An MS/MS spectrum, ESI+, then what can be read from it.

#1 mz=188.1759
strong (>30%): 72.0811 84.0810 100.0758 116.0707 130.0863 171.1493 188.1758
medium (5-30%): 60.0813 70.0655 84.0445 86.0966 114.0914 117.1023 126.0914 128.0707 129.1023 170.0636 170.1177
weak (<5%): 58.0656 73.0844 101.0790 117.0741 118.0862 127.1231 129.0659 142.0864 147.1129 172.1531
C9H22N3O+; most likely C9H21N3O as [M+H]+. No structure assigned. Confidence 0.98. Retention time: 16 s.
Assigned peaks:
  60.0813 C3H10N+
  70.0655 C4H8N+
  72.0811 C4H10N+
  84.0445 C4H6NO+
  84.0810 C5H10N+
  86.0966 C5H12N+
  100.0758 C5H10NO+
  114.0914 C6H12NO+
  117.1023 C5H13N2O+
  127.1231 C7H15N2+
  129.1023 C6H13N2O+
  171.1493 C9H19N2O+
  188.1758 precursor
Possible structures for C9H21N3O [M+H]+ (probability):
  0.23 N1-Acetylspermidine, CC(=O)NCCCNCCCCN
  0.77 not listed

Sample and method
Organism or sample type: Mus musculus
Acquired on: Q Exactive
Material: feces
Method: C18 UHPLC, Q Exactive, positive mode
Strain: C57BL/6N
Data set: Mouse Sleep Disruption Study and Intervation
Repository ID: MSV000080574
